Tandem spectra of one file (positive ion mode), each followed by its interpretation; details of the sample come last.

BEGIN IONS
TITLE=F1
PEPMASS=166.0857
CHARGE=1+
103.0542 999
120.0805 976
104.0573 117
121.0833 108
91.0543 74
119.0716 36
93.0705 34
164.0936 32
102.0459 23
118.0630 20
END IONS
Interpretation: Phenylalanine, C9H11NO2, [M+H]+, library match (level 2). SMILES C(=O)(O)C(N)Cc1ccccc1. RT = 0.4 min.
Fragment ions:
  91.0543 C7H7+ benzyl/tropylium
  93.0705 C7H9+ (*Cc1ccccc1)
  103.0542 C8H7+ loss of CH5NO2
  120.0805 C8H10N+ phenylalanine immonium

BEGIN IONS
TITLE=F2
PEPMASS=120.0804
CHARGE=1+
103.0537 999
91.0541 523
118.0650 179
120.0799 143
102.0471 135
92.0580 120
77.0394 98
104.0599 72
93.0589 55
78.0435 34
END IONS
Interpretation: The ion is C8H10N+. Estimated probability 1.00. RT = 0.5 min.
Fragment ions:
  91.0541 C7H7+ loss of CH3N
  103.0537 C8H7+ loss of NH3
  120.0799 precursor

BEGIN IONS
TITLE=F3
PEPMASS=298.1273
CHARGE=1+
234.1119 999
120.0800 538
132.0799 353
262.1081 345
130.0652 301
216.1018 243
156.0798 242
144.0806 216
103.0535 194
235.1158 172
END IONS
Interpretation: C14H20NO6+; most likely C14H19NO6 as [M+H]+. No structure assigned. Likely class: Carboxylic acids and derivatives. Estimated probability 0.98. RT = 0.5 min.
Fragment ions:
  103.0535 C8H7+
  120.0800 C8H10N+
  130.0652 C9H8N+
  132.0799 C9H10N+
  144.0806 C10H10N+
  156.0798 C11H10N+
  216.1018 C13H14NO2+ loss of CH6O4
  234.1119 C13H16NO3+ loss of CH2O2 + H2O
Candidates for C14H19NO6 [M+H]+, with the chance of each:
  O=C(O)C(Cc1ccccc1)NCC1(O)OCC(O)C1O 0.28
  O=CC(NC(Cc1ccccc1)C(=O)O)C(O)C(O)CO (in silico) 0.05
  O=C(O)C(Cc1ccccc1)N=CC(O)C(O)C(O)CO (in silico) 0.03
  none of these 0.64

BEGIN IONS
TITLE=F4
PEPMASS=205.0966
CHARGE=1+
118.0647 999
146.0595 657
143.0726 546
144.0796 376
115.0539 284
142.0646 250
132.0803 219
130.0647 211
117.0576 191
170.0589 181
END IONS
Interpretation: Level 2: Tryptophan | C11H12N2O2 | [M+H]+ | NC(Cc1c[nH]c2ccccc12)C(=O)O. RT = 0.8 min.
Fragment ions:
  115.0539 C9H7+ loss of C2H6N2O2
  117.0576 C8H7N+•
  118.0647 C8H8N+ (*c1c[nH]c2ccccc12)
  130.0647 C9H8N+ indolylmethyl (quinolinium)
  132.0803 C9H10N+ (*Cc1c[nH]c2ccccc12)
  142.0646 C10H8N+ loss of CH5NO2
  143.0726 C10H9N+•
  144.0796 C10H10N+ loss of CH3NO2
  146.0595 C9H8NO+ loss of C2H5NO
  170.0589 C11H8NO+ loss of H2O + NH3

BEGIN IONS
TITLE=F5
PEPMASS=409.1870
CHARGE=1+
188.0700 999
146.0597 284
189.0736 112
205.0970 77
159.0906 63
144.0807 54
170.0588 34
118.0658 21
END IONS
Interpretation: The ion is C22H25N4O4+. Likely class: Indoles and derivatives. Estimated probability 0.99. RT = 0.9 min.
Fragment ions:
  144.0807 C10H10N+
  146.0597 C9H8NO+
  159.0906 C10H11N2+
  188.0700 C11H10NO2+
  205.0970 C11H13N2O2+
Candidates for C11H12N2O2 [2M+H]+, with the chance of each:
  Tryptophan, NC(Cc1c[nH]c2ccccc12)C(=O)O 0.30
  none of these 0.70

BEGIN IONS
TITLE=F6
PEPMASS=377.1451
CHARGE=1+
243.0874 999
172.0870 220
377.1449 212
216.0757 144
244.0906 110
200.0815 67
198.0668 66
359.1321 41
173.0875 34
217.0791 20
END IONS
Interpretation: [M+H]+, C17H20N4O6, Cc1cc2nc3c(O)nc(=O)nc-3n(CC(O)C(O)C(O)CO)c2cc1C, Riboflavin [level 2]. RT = 2.8 min.
Fragment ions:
  172.0870 C10H10N3+
  200.0815 C11H10N3O+
  216.0757 C11H10N3O2+
  243.0874 C12H11N4O2+ (*n1c2nc(=O)nc(O)c-2nc2cc(C)c(C)cc21)
  377.1449 precursor

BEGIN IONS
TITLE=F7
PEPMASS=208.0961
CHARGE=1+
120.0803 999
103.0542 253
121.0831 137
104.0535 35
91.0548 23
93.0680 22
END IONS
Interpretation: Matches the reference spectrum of N-acetylphenylalanine. Formula C11H13NO3, ion [M+H]+, structure c1ccccc1CC(NC(C)=O)C(=O)O. RT = 2.8 min.
Fragment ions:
  91.0548 C7H7+ benzyl/tropylium
  103.0542 C8H7+
  120.0803 C8H10N+ phenylalanine immonium

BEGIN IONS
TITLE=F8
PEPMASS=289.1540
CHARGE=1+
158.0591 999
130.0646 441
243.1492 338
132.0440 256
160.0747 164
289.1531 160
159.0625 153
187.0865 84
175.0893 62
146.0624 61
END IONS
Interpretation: C16H21N2O3+; most likely C16H20N2O3 as [M+H]+. No structure assigned. Likely class: Carboxylic acids and derivatives. Estimated probability 0.98. RT = 3.2 min.
Fragment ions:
  130.0646 C9H8N+
  132.0440 C8H6NO+
  158.0591 C10H8NO+
  160.0747 C10H10NO+
  187.0865 C11H11N2O+
  243.1492 C15H19N2O+ loss of CH2O2
  289.1531 precursor
Candidates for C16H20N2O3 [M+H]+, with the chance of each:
  CC(C)CC1NC(C(=O)O)CC12C(=O)Nc1ccccc12 (in silico) 0.18
  none of these 0.82

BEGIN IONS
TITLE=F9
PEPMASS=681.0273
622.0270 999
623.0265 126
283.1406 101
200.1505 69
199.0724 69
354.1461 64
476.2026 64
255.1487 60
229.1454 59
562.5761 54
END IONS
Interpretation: Not annotated. RT = 3.5 min

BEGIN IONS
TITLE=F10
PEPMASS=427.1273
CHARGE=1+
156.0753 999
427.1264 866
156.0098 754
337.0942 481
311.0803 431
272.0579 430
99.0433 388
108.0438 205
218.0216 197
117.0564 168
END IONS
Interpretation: C17H23N4O7S+; most likely C17H22N4O7S as [M+H]+. No structure assigned. Likely class: Benzene and substituted derivatives. Estimated probability 0.94. RT = 3.6 min.
Fragment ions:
  99.0433 C5H7O2+
  108.0438 C6H6NO+
  117.0564 C8H7N+•
  156.0098 C4H4N4OS+•
  156.0753 C6H10N3O2+
  272.0579 C11H14NO5S+
  311.0803 C12H15N4O4S+
  337.0942 C14H17N4O4S+ loss of C3H6O3
  427.1264 precursor

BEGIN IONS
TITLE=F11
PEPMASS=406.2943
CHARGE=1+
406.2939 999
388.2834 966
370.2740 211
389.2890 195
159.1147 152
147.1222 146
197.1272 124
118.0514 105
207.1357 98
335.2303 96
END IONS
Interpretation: The ion is C24H40NO4+. Estimated probability 0.96. RT = 4.2 min.
Fragment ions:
  370.2740 C24H36NO2+ loss of 2 H2O
  388.2834 C24H38NO3+ loss of H2O
  406.2939 precursor

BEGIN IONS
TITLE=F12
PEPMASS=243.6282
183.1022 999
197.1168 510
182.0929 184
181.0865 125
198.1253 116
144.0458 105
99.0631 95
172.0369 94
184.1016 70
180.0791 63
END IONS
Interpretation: No annotation. RT = 4.6 min

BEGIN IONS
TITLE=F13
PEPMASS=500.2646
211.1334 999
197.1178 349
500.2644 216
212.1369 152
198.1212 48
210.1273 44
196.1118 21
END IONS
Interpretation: No confident match or formula. RT = 4.7 min

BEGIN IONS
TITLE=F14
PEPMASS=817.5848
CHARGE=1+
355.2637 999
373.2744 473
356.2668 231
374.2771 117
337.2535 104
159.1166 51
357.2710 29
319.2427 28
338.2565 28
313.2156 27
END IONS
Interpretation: The ion is C48H81O10+. Likely class: Steroids and steroid derivatives. Estimated probability 1.00. RT = 4.8 min.
Fragment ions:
  159.1166 C12H15+
  355.2637 C24H35O2+
  373.2744 C24H37O3+
Candidates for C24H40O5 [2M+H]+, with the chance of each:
  cholic acid, CC(CCC(=O)O)C1CCC2C3C(O)CC4CC(O)CCC4(C)C3CC(O)C12C 0.30
  none of these 0.70

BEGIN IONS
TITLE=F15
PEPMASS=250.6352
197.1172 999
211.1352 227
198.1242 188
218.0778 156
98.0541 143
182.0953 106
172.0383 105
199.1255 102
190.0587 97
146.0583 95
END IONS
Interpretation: Unassigned. RT = 4.9 min

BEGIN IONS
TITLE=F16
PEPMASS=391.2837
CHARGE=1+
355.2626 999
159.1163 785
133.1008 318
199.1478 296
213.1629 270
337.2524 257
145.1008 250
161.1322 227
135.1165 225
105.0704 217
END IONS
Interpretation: C24H39O4+; most likely C24H38O4 as [M+H]+. No structure assigned. Likely class: Steroids and steroid derivatives. Estimated probability 0.80. RT = 5.0 min.
Fragment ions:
  105.0704 C8H9+
  133.1008 C10H13+
  135.1165 C10H15+
  145.1008 C11H13+
  159.1163 C12H15+
  161.1322 C12H17+
  199.1478 C15H19+
  213.1629 C16H21+
  337.2524 C24H33O+ loss of 3 H2O
  355.2626 C24H35O2+ loss of 2 H2O
Candidates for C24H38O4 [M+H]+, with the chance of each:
  CC(CCC(=O)O)C1CCC2C3CC(=O)C4CC(O)CCC4(C)C3CCC12C 0.09
  3beta,7beta-Dihydroxychol-5-en-24-oic Acid, CC(CCC(=O)O)C1CCC2C3C(O)C=C4CC(O)CCC4(C)C3CCC12C 0.05
  none of these 0.86

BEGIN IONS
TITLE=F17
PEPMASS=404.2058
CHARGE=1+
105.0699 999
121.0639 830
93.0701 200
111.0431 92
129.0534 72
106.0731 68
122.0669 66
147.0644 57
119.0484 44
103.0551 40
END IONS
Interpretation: C22H30NO6+; most likely C22H26O6 as [M+NH4]+. No structure assigned. Estimated probability 0.95. RT = 5.3 min.
Fragment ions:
  93.0701 C7H9+
  105.0699 C8H9+
  111.0431 C6H7O2+
  119.0484 C8H7O+
  121.0639 C8H9O+
  129.0534 C6H9O3+
  147.0644 C6H11O4+
Candidates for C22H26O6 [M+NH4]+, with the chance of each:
  Cc1ccc(C2OC3COC(c4ccc(C)cc4)OC3C(C(O)CO)O2)cc1 0.47
  Cc1ccc(C2OCC(C(O)C(O)C3COC(c4ccc(C)cc4)O3)O2)cc1 0.09
  Cc1ccccc1C1OC2COC(c3ccccc3C)OC2C(C(O)CO)O1 0.04
  Cc1ccc(C2OCC(C3OC(c4ccc(C)cc4)OC3C(O)CO)O2)cc1 0.03
  none of these 0.37

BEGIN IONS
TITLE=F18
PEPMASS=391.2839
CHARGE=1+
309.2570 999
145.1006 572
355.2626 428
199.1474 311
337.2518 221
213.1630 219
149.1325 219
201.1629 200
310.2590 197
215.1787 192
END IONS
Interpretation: [M+H]+, C24H38O4, CC(CCC(=O)O)C1CCC2C3CCC4CC(O)CCC4(C)C3CC(=O)C12C, 12-Ketolithocholic acid [level 2]. RT = 5.7 min.
Fragment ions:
  145.1006 C11H13+
  149.1325 C11H17+
  199.1474 C15H19+
  201.1629 C15H21+
  213.1630 C16H21+
  215.1787 C16H23+
  309.2570 C23H33+ loss of CH6O4
  337.2518 C24H33O+ loss of 3 H2O
  355.2626 C24H35O2+ loss of 2 H2O

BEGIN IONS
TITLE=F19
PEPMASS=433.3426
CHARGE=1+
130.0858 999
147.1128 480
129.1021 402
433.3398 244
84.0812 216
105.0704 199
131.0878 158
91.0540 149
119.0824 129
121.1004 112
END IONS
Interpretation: Lipid FA 20:4 amide of lysine (C26H44N2O3, [M+H]+); chains and positions are not fixed. Estimated probability 0.91. RT = 6.0 min.
Fragment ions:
  84.0812 C5H10N+
  91.0540 C7H7+
  105.0704 C8H9+
  121.1004 C9H13+
  129.1021 C6H13N2O+
  130.0858 C6H12NO2+
  147.1128 C6H15N2O2+
  433.3398 precursor

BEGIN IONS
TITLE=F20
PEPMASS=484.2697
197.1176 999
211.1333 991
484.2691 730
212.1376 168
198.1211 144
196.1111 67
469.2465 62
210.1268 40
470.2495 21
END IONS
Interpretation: Not annotated. RT = 6.0 min

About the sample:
Organism: Mus musculus
Mass spectrometer: impact
Extract: methanol-water (1:1)
Material: caecum tissue
Health: healthy
Method: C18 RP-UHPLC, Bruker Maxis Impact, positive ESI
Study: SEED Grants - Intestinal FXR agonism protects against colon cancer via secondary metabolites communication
